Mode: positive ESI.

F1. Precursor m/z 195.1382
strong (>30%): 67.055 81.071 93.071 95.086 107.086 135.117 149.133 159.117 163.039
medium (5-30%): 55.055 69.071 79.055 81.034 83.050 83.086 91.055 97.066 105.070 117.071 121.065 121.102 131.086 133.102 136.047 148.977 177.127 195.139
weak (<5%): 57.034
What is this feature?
Ion formula C12H19O2+; adduct and structure open. Elutes at 4.7 min.
Fragment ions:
m/z 195.139 C12H19O2+ precursor
m/z 177.127 C12H17O+ (loss of H2O)
m/z 159.117 C12H15+ (loss of 2 H2O)
m/z 149.133 C11H17+ (loss of CH2O2)
m/z 135.117 C10H15+ (loss of C2H4O2)
m/z 133.102 C10H13+ (loss of C2H6O2)
m/z 131.086 C10H11+ (loss of C2H8O2)
m/z 121.102 C9H13+ (loss of C3H6O2)
m/z 121.065 C8H9O+ (loss of C4H10O)
m/z 117.071 C9H9+ (loss of C3H10O2)
m/z 107.086 C8H11+ (loss of C4H8O2)
m/z 105.070 C8H9+ (loss of C4H10O2)
m/z 97.066 C6H9O+ (loss of C6H10O)
m/z 95.086 C7H11+
m/z 93.071 C7H9+
m/z 91.055 C7H7+
m/z 83.086 C6H11+
m/z 83.050 C5H7O+
m/z 81.071 C6H9+
m/z 81.034 C5H5O+
m/z 79.055 C6H7+
m/z 69.071 C5H9+
m/z 67.055 C5H7+
m/z 57.034 C3H5O+
m/z 55.055 C4H7+

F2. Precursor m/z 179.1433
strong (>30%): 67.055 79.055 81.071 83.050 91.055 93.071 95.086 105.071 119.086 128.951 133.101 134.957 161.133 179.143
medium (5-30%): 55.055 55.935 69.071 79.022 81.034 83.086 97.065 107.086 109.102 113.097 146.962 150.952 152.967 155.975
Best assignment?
Ion formula C12H19O+; adduct and structure open. Elutes at 4.7 min.
Fragment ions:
m/z 179.143 C12H19O+ precursor
m/z 161.133 C12H17+ (loss of H2O)
m/z 133.101 C10H13+ (loss of C2H6O)
m/z 119.086 C9H11+ (loss of C3H8O)
m/z 113.097 C7H13O+ (loss of C5H6)
m/z 109.102 C8H13+ (loss of C4H6O)
m/z 107.086 C8H11+ (loss of C4H8O)
m/z 105.071 C8H9+ (loss of C4H10O)
m/z 97.065 C6H9O+ (loss of C6H10)
m/z 95.086 C7H11+ (loss of C5H8O)
m/z 93.071 C7H9+ (loss of C5H10O)
m/z 91.055 C7H7+ (loss of C5H12O)
m/z 83.086 C6H11+ (loss of C6H8O)
m/z 83.050 C5H7O+ (loss of C7H12)
m/z 81.071 C6H9+ (loss of C6H10O)
m/z 81.034 C5H5O+ (loss of C7H14)
m/z 79.055 C6H7+
m/z 69.071 C5H9+
m/z 67.055 C5H7+
m/z 55.055 C4H7+

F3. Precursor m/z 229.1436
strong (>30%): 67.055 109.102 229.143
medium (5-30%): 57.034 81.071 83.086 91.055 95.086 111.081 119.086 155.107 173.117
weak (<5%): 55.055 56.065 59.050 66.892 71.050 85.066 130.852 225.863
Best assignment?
C12H21O4+; most likely C12H20O4 as [M+H]+. No structure assigned. Elutes at 4.8 min.
Fragment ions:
m/z 229.143 C12H21O4+ precursor
m/z 173.117 C9H17O3+ (loss of C3H4O)
m/z 155.107 C9H15O2+ (loss of C3H6O2)
m/z 119.086 C9H11+
m/z 111.081 C7H11O+
m/z 109.102 C8H13+
m/z 95.086 C7H11+
m/z 91.055 C7H7+
m/z 85.066 C5H9O+
m/z 83.086 C6H11+
m/z 81.071 C6H9+
m/z 67.055 C5H7+
m/z 59.050 C3H7O+
m/z 57.034 C3H5O+

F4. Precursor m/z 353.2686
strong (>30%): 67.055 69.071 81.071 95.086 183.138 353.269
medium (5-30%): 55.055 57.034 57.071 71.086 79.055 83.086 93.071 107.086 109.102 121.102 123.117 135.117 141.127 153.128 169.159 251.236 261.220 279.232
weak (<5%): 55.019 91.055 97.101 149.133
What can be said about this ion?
Ion formula C21H37O4+; adduct and structure open. Elutes at 4.8 min.
Fragment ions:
m/z 353.269 C21H37O4+ precursor
m/z 279.232 C18H31O2+ (loss of C3H6O2)
m/z 183.138 C11H19O2+
m/z 169.159 C11H21O+
m/z 153.128 C10H17O+
m/z 149.133 C11H17+
m/z 141.127 C9H17O+
m/z 135.117 C10H15+
m/z 123.117 C9H15+
m/z 121.102 C9H13+
m/z 109.102 C8H13+
m/z 107.086 C8H11+
m/z 97.101 C7H13+
m/z 95.086 C7H11+
m/z 93.071 C7H9+
m/z 91.055 C7H7+
m/z 83.086 C6H11+
m/z 81.071 C6H9+
m/z 79.055 C6H7+
m/z 71.086 C5H11+
m/z 69.071 C5H9+
m/z 67.055 C5H7+
m/z 57.071 C4H9+
m/z 57.034 C3H5O+
m/z 55.055 C4H7+
m/z 55.019 C3H3O+

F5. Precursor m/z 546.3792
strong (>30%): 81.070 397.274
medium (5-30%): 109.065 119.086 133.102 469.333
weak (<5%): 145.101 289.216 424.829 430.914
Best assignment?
C32H52NO6+; most likely C32H48O6 as [M+NH4]+. No structure assigned. Elutes at 4.8 min.
Structure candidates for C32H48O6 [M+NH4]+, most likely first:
Alisol C monoacetate, CC(=O)OC(CC(C)C1=C2CC(O)C3C4(C)CCC(=O)C(C)(C)C4CCC3(C)C2(C)CC1=O)C1OC1(C)C, p=0.13
other, p=0.87
Fragment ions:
m/z 469.333 C30H45O4+ (loss of C2H7NO2)
m/z 397.274 C26H37O3+
m/z 289.216 C19H29O2+
m/z 145.101 C11H13+
m/z 133.102 C10H13+
m/z 119.086 C9H11+
m/z 109.065 C7H9O+
m/z 81.070 C6H9+

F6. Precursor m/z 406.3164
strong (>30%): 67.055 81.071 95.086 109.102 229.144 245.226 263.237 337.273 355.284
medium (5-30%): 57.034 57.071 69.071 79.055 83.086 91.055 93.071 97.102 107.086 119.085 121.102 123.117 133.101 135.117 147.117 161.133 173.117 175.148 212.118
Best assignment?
C21H44NO6+; most likely C21H40O6 as [M+NH4]+. No structure assigned. Elutes at 4.8 min.
Fragment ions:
m/z 263.237 C18H31O+
m/z 245.226 C18H29+
m/z 175.148 C13H19+
m/z 173.117 C9H17O3+
m/z 161.133 C12H17+
m/z 147.117 C11H15+
m/z 135.117 C10H15+
m/z 133.101 C10H13+
m/z 123.117 C9H15+
m/z 121.102 C9H13+
m/z 119.085 C9H11+
m/z 109.102 C8H13+
m/z 107.086 C8H11+
m/z 97.102 C7H13+
m/z 95.086 C7H11+
m/z 93.071 C7H9+
m/z 91.055 C7H7+
m/z 83.086 C6H11+
m/z 81.071 C6H9+
m/z 79.055 C6H7+
m/z 69.071 C5H9+
m/z 67.055 C5H7+
m/z 57.071 C4H9+
m/z 57.034 C3H5O+

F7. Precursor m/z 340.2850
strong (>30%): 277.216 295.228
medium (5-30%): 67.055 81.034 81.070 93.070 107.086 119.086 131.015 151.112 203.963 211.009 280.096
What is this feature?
Ion formula C20H38NO3+; adduct and structure open. Elutes at 4.8 min.
Structure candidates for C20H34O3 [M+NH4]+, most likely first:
11-(5-pentylfuran-2-yl)undecanoic acid, CCCCCc1ccc(CCCCCCCCCCC(=O)O)o1, p=0.38
CCCc1oc(CCCCCCCCCCC(=O)O)c(C)c1C, p=0.05
ethyl 9-(5-pentylfuran-2-yl)nonanoate, CCCCCc1ccc(CCCCCCCCC(=O)OCC)o1, p=0.04
other, p=0.53
Fragment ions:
m/z 295.228 C18H31O3+ (loss of C2H7N)
m/z 277.216 C18H29O2+ (loss of C2H9NO)
m/z 151.112 C10H15O+
m/z 119.086 C9H11+
m/z 107.086 C8H11+
m/z 93.070 C7H9+
m/z 81.070 C6H9+
m/z 81.034 C5H5O+
m/z 67.055 C5H7+

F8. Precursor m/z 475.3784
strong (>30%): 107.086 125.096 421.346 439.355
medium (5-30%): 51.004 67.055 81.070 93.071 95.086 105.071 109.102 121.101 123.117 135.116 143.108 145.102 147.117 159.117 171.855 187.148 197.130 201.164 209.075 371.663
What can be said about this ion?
Ion formula C30H51O4+; adduct and structure open. Likely class: Prenol lipids. Elutes at 4.9 min.
Structure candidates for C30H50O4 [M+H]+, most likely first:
CC(C)(O)C1CCC(C)(C2CCC3(C)C2C(O)CC2C4(C)CCC(=O)C(C)(C)C4CCC23C)O1, p=0.26
CC(C)(O)C1CCC(C)(C2CCC3(C)C2CC(O)C2C4(C)CCC(=O)C(C)(C)C4CCC23C)O1, p=0.07
CC(C)(O)C1CCC(C)(C2CCC3(C)C2C(O)CC2C3(C)CCC34CC3(C)C(O)CCC24C)O1, p=0.03
other, p=0.64
Fragment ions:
m/z 201.164 C15H21+
m/z 187.148 C14H19+
m/z 159.117 C12H15+
m/z 147.117 C11H15+
m/z 145.102 C11H13+
m/z 143.108 C8H15O2+
m/z 135.116 C10H15+
m/z 125.096 C8H13O+
m/z 123.117 C9H15+
m/z 121.101 C9H13+
m/z 109.102 C8H13+
m/z 107.086 C8H11+
m/z 105.071 C8H9+
m/z 95.086 C7H11+
m/z 93.071 C7H9+
m/z 81.070 C6H9+
m/z 67.055 C5H7+

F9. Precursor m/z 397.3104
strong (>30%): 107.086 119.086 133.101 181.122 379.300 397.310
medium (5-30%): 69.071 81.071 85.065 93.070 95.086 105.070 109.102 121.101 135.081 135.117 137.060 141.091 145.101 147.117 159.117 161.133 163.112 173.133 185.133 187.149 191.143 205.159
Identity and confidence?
Ion formula C27H41O2+; adduct and structure open. Elutes at 5.0 min.
Fragment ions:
m/z 397.310 C27H41O2+ precursor
m/z 379.300 C27H39O+ (loss of H2O)
m/z 205.159 C14H21O+
m/z 191.143 C13H19O+
m/z 187.149 C14H19+
m/z 185.133 C14H17+
m/z 181.122 C11H17O2+
m/z 173.133 C13H17+
m/z 163.112 C11H15O+
m/z 161.133 C12H17+
m/z 159.117 C12H15+
m/z 147.117 C11H15+
m/z 145.101 C11H13+
m/z 141.091 C8H13O2+
m/z 137.060 C8H9O2+
m/z 135.117 C10H15+
m/z 135.081 C9H11O+
m/z 133.101 C10H13+
m/z 121.101 C9H13+
m/z 119.086 C9H11+
m/z 109.102 C8H13+
m/z 107.086 C8H11+
m/z 105.070 C8H9+
m/z 95.086 C7H11+
m/z 93.070 C7H9+
m/z 85.065 C5H9O+
m/z 81.071 C6H9+
m/z 69.071 C5H9+

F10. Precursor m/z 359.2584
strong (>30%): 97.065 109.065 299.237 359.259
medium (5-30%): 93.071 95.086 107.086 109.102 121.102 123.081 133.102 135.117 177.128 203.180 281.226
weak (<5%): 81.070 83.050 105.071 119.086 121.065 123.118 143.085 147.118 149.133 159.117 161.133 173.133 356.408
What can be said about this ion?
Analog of testosterone acetate (CC(=O)OC1CCC2C3CCC4=CC(=O)CCC4(C)C3CCC12C); mass difference +28.0313, +C2H4. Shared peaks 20, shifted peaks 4. Formula C23H34O3, [M+H]+. The link is tentative. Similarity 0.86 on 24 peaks. Elutes at 5.0 min.
Fragment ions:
m/z 359.259 C23H35O3+ precursor
m/z 299.237 C21H31O+ (loss of C2H4O2)
m/z 281.226 C21H29+ (loss of C2H6O3)
m/z 203.180 C15H23+
m/z 177.128 C12H17O+
m/z 173.133 C13H17+
m/z 161.133 C12H17+
m/z 159.117 C12H15+
m/z 149.133 C11H17+
m/z 147.118 C11H15+
m/z 135.117 C10H15+
m/z 133.102 C10H13+
m/z 123.118 C9H15+
m/z 123.081 C8H11O+
m/z 121.102 C9H13+
m/z 121.065 C8H9O+
m/z 119.086 C9H11+
m/z 109.102 C8H13+
m/z 109.065 C7H9O+
m/z 107.086 C8H11+
m/z 105.071 C8H9+
m/z 97.065 C6H9O+
m/z 95.086 C7H11+
m/z 93.071 C7H9+
m/z 83.050 C5H7O+
m/z 81.070 C6H9+

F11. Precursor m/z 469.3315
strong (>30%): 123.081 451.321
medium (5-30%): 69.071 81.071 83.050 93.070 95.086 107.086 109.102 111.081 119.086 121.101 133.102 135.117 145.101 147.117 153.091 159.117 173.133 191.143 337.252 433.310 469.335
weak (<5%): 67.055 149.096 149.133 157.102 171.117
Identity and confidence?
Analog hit: enoxolone | CC1(C(=O)O)CCC2(C)CCC3(C)C(=CC(=O)C4C5(C)CCC(O)C(C)(C)C5CCC43C)C2C1 | [M+H-H2O]+ | delta +15.9949 | +O. 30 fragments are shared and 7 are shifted. Ion formula C30H45O4+. Treat the relationship as a lead only. Elutes at 5.0 min.
Fragment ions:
m/z 469.335 C30H45O4+ precursor
m/z 451.321 C30H43O3+ (loss of H2O)
m/z 191.143 C13H19O+
m/z 173.133 C13H17+
m/z 171.117 C13H15+
m/z 159.117 C12H15+
m/z 157.102 C12H13+
m/z 149.133 C11H17+
m/z 149.096 C10H13O+
m/z 147.117 C11H15+
m/z 145.101 C11H13+
m/z 135.117 C10H15+
m/z 133.102 C10H13+
m/z 123.081 C8H11O+
m/z 121.101 C9H13+
m/z 119.086 C9H11+
m/z 111.081 C7H11O+
m/z 109.102 C8H13+
m/z 107.086 C8H11+
m/z 95.086 C7H11+
m/z 93.070 C7H9+
m/z 83.050 C5H7O+
m/z 81.071 C6H9+
m/z 69.071 C5H9+
m/z 67.055 C5H7+

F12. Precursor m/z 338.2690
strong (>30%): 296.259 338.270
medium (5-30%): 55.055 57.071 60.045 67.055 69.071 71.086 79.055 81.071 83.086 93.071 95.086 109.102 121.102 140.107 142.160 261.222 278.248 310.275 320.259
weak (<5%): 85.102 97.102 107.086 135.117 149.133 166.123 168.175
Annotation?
Ion formula C20H36NO3+; adduct and structure open. Elutes at 5.1 min.
Fragment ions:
m/z 338.270 C20H36NO3+ precursor
m/z 320.259 C20H34NO2+ (loss of H2O)
m/z 310.275 C19H36NO2+ (loss of CO)
m/z 296.259 C18H34NO2+ (loss of C2H2O)
m/z 278.248 C18H32NO+ (loss of C2H4O2)
m/z 261.222 C18H29O+ (loss of C2H7NO2)
m/z 168.175 C11H22N+
m/z 142.160 C9H20N+
m/z 140.107 C8H14NO+
m/z 121.102 C9H13+
m/z 109.102 C8H13+
m/z 107.086 C8H11+
m/z 95.086 C7H11+
m/z 93.071 C7H9+
m/z 85.102 C6H13+
m/z 83.086 C6H11+
m/z 81.071 C6H9+
m/z 79.055 C6H7+
m/z 71.086 C5H11+
m/z 67.055 C5H7+
m/z 60.045 C2H6NO+
m/z 57.071 C4H9+
m/z 55.055 C4H7+

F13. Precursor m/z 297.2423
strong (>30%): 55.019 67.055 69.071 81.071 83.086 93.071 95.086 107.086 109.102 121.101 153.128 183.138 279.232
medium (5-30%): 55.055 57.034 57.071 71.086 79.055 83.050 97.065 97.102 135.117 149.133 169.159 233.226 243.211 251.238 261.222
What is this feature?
Ion formula C18H33O3+; adduct and structure open. Likely class: Fatty Acyls. Elutes at 5.1 min.
Fragment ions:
m/z 279.232 C18H31O2+ (loss of H2O)
m/z 261.222 C18H29O+ (loss of 2 H2O)
m/z 251.238 C17H31O+ (loss of CH2O2)
m/z 243.211 C18H27+ (loss of 3 H2O)
m/z 233.226 C17H29+ (loss of CH2O2 + H2O)
m/z 183.138 C11H19O2+
m/z 169.159 C11H21O+
m/z 153.128 C10H17O+
m/z 149.133 C11H17+
m/z 135.117 C10H15+
m/z 121.101 C9H13+
m/z 109.102 C8H13+
m/z 107.086 C8H11+
m/z 97.102 C7H13+
m/z 97.065 C6H9O+
m/z 95.086 C7H11+
m/z 93.071 C7H9+
m/z 83.086 C6H11+
m/z 83.050 C5H7O+
m/z 81.071 C6H9+
m/z 79.055 C6H7+
m/z 71.086 C5H11+
m/z 69.071 C5H9+
m/z 67.055 C5H7+
m/z 57.071 C4H9+
m/z 57.034 C3H5O+
m/z 55.055 C4H7+
m/z 55.019 C3H3O+

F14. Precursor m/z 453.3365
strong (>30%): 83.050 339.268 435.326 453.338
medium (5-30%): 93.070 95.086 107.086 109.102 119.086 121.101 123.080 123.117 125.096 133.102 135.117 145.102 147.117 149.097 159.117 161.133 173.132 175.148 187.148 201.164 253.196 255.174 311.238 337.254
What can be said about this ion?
Ion formula C30H45O3+; adduct and structure open. Elutes at 5.2 min.
Fragment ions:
m/z 453.338 C30H45O3+ precursor
m/z 435.326 C30H43O2+ (loss of H2O)
m/z 339.268 C24H35O+
m/z 337.254 C24H33O+
m/z 311.238 C22H31O+
m/z 255.174 C18H23O+
m/z 253.196 C19H25+
m/z 201.164 C15H21+
m/z 187.148 C14H19+
m/z 175.148 C13H19+
m/z 173.132 C13H17+
m/z 161.133 C12H17+
m/z 159.117 C12H15+
m/z 149.097 C10H13O+
m/z 147.117 C11H15+
m/z 145.102 C11H13+
m/z 135.117 C10H15+
m/z 133.102 C10H13+
m/z 125.096 C8H13O+
m/z 123.117 C9H15+
m/z 123.080 C8H11O+
m/z 121.101 C9H13+
m/z 119.086 C9H11+
m/z 109.102 C8H13+
m/z 107.086 C8H11+
m/z 95.086 C7H11+
m/z 93.070 C7H9+
m/z 83.050 C5H7O+

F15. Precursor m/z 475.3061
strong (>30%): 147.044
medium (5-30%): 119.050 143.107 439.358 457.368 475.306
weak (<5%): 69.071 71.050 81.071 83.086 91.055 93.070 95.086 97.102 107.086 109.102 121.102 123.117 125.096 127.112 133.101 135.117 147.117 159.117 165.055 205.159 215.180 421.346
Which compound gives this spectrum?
Ion formula C28H43O6+; adduct and structure open. Likely class: Cinnamic acids and derivatives. Elutes at 5.2 min.
Fragment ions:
m/z 475.306 C28H43O6+ precursor
m/z 147.044 C9H7O2+
m/z 143.107 C8H15O2+
m/z 125.096 C8H13O+
m/z 119.050 C8H7O+
m/z 109.102 C8H13+

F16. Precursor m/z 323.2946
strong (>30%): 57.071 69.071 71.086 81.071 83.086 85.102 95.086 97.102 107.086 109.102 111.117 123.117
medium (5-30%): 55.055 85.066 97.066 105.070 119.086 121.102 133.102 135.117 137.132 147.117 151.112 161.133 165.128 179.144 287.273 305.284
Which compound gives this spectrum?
Ion formula C21H39O2+; adduct and structure open. Likely class: Fatty Acyls. Elutes at 5.2 min.
Fragment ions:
m/z 305.284 C21H37O+ (loss of H2O)
m/z 287.273 C21H35+ (loss of 2 H2O)
m/z 179.144 C12H19O+
m/z 165.128 C11H17O+
m/z 161.133 C12H17+
m/z 151.112 C10H15O+
m/z 147.117 C11H15+
m/z 137.132 C10H17+
m/z 135.117 C10H15+
m/z 133.102 C10H13+
m/z 123.117 C9H15+
m/z 121.102 C9H13+
m/z 119.086 C9H11+
m/z 111.117 C8H15+
m/z 109.102 C8H13+
m/z 107.086 C8H11+
m/z 105.070 C8H9+
m/z 97.102 C7H13+
m/z 97.066 C6H9O+
m/z 95.086 C7H11+
m/z 85.102 C6H13+
m/z 85.066 C5H9O+
m/z 83.086 C6H11+
m/z 81.071 C6H9+
m/z 71.086 C5H11+
m/z 69.071 C5H9+
m/z 57.071 C4H9+
m/z 55.055 C4H7+

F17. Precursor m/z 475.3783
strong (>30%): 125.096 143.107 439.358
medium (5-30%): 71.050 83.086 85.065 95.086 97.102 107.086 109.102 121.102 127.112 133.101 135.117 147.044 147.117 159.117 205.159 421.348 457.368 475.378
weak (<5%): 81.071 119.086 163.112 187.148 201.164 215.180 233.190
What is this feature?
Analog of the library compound (CC(C)(O)C1CCC(C)(C2CCC3(C)C2C(O)CC2C4(C)CCC(O)C(C)(C)C4CCC23C)O1); mass difference -2.0157, -H2. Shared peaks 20, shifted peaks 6. Likely C30H50O4, observed as [M+H]+. Probably two fewer hydrogens (one more ring or double bond); the site is not known. The link is tentative. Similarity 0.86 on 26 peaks. Elutes at 5.3 min.
Fragment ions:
m/z 475.378 C30H51O4+ precursor
m/z 457.368 C30H49O3+ (loss of H2O)
m/z 439.358 C30H47O2+ (loss of 2 H2O)
m/z 421.348 C30H45O+ (loss of 3 H2O)
m/z 233.190 C16H25O+
m/z 215.180 C16H23+
m/z 205.159 C14H21O+
m/z 187.148 C14H19+
m/z 147.117 C11H15+
m/z 143.107 C8H15O2+
m/z 135.117 C10H15+
m/z 133.101 C10H13+
m/z 127.112 C8H15O+
m/z 125.096 C8H13O+
m/z 121.102 C9H13+
m/z 119.086 C9H11+
m/z 109.102 C8H13+
m/z 107.086 C8H11+
m/z 95.086 C7H11+
m/z 85.065 C5H9O+
m/z 83.086 C6H11+
m/z 81.071 C6H9+
m/z 71.050 C4H7O+

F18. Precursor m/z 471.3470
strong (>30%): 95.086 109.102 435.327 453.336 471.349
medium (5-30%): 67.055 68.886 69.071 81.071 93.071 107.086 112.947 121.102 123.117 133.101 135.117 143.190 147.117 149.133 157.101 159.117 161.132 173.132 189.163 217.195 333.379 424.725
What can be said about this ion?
Ion formula C30H47O4+; adduct and structure open. Elutes at 5.4 min.
Fragment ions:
m/z 471.349 C30H47O4+ precursor
m/z 453.336 C30H45O3+ (loss of H2O)
m/z 435.327 C30H43O2+ (loss of 2 H2O)
m/z 217.195 C16H25+
m/z 173.132 C13H17+
m/z 161.132 C12H17+
m/z 159.117 C12H15+
m/z 157.101 C12H13+
m/z 149.133 C11H17+
m/z 147.117 C11H15+
m/z 135.117 C10H15+
m/z 133.101 C10H13+
m/z 123.117 C9H15+
m/z 121.102 C9H13+
m/z 109.102 C8H13+
m/z 107.086 C8H11+
m/z 95.086 C7H11+
m/z 93.071 C7H9+
m/z 81.071 C6H9+
m/z 69.071 C5H9+
m/z 67.055 C5H7+

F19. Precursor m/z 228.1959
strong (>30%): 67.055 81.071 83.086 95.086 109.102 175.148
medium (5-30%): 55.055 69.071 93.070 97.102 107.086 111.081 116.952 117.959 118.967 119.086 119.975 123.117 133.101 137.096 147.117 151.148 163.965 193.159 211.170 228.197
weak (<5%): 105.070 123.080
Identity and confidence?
Ion formula C13H26NO2+; adduct and structure open. Likely class: Fatty Acyls. Elutes at 5.5 min.
Fragment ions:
m/z 228.197 C13H26NO2+ precursor
m/z 211.170 C13H23O2+ (loss of NH3)
m/z 193.159 C13H21O+ (loss of H2O + NH3)
m/z 175.148 C13H19+ (loss of 2 H2O + NH3)
m/z 151.148 C11H19+ (loss of C2H7NO2)
m/z 147.117 C11H15+ (loss of C2H11NO2)
m/z 133.101 C10H13+ (loss of C3H13NO2)
m/z 123.117 C9H15+
m/z 123.080 C8H11O+
m/z 119.086 C9H11+
m/z 111.081 C7H11O+
m/z 109.102 C8H13+
m/z 107.086 C8H11+
m/z 105.070 C8H9+
m/z 97.102 C7H13+
m/z 95.086 C7H11+
m/z 93.070 C7H9+
m/z 83.086 C6H11+
m/z 81.071 C6H9+
m/z 69.071 C5H9+
m/z 67.055 C5H7+
m/z 55.055 C4H7+

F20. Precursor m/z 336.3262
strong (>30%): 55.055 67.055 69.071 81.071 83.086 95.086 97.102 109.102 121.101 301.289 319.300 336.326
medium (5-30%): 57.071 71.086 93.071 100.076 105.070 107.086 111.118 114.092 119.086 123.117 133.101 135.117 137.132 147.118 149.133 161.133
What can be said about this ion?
Ion formula C22H42NO+; adduct and structure open. Elutes at 5.5 min.
Fragment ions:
m/z 336.326 C22H42NO+ precursor
m/z 319.300 C22H39O+ (loss of NH3)
m/z 301.289 C22H37+ (loss of H2O + NH3)
m/z 161.133 C12H17+
m/z 149.133 C11H17+
m/z 147.118 C11H15+
m/z 137.132 C10H17+
m/z 135.117 C10H15+
m/z 133.101 C10H13+
m/z 123.117 C9H15+
m/z 121.101 C9H13+
m/z 119.086 C9H11+
m/z 114.092 C6H12NO+
m/z 111.118 C8H15+
m/z 109.102 C8H13+
m/z 107.086 C8H11+
m/z 105.070 C8H9+
m/z 100.076 C5H10NO+
m/z 97.102 C7H13+
m/z 95.086 C7H11+
m/z 93.071 C7H9+
m/z 83.086 C6H11+
m/z 81.071 C6H9+
m/z 71.086 C5H11+
m/z 69.071 C5H9+
m/z 67.055 C5H7+
m/z 57.071 C4H9+
m/z 55.055 C4H7+

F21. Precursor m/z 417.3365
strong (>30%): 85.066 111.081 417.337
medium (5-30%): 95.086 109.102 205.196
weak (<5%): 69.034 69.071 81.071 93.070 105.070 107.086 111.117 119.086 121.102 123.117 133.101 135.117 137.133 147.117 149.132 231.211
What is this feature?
Ion formula C27H45O3+; adduct and structure open. Elutes at 5.6 min.
Fragment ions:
m/z 417.337 C27H45O3+ precursor
m/z 205.196 C15H25+
m/z 121.102 C9H13+
m/z 111.081 C7H11O+
m/z 109.102 C8H13+
m/z 107.086 C8H11+
m/z 95.086 C7H11+
m/z 85.066 C5H9O+
m/z 69.034 C4H5O+

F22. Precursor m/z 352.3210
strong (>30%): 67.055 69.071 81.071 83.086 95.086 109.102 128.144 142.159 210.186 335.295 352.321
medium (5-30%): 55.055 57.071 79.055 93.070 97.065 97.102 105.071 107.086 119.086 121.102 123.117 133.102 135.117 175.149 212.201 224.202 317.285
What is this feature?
Ion formula C22H42NO2+; adduct and structure open. Elutes at 5.6 min.
Fragment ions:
m/z 352.321 C22H42NO2+ precursor
m/z 335.295 C22H39O2+ (loss of NH3)
m/z 317.285 C22H37O+ (loss of H2O + NH3)
m/z 224.202 C14H26NO+
m/z 212.201 C13H26NO+
m/z 210.186 C13H24NO+
m/z 175.149 C13H19+
m/z 142.159 C9H20N+
m/z 135.117 C10H15+
m/z 133.102 C10H13+
m/z 128.144 C8H18N+
m/z 123.117 C9H15+
m/z 121.102 C9H13+
m/z 119.086 C9H11+
m/z 109.102 C8H13+
m/z 107.086 C8H11+
m/z 105.071 C8H9+
m/z 97.102 C7H13+
m/z 97.065 C6H9O+
m/z 95.086 C7H11+
m/z 93.070 C7H9+
m/z 83.086 C6H11+
m/z 81.071 C6H9+
m/z 79.055 C6H7+
m/z 69.071 C5H9+
m/z 67.055 C5H7+
m/z 57.071 C4H9+
m/z 55.055 C4H7+

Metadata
Organism: Astrotrichilia valiandra
Acquired on: Q Exactive
Run details: material: leaves; extract: ethyl acetate (100%); method: Q Exactive, reverse phase C18, ESI positive
Study: sdiv ecometabolomics toydataset
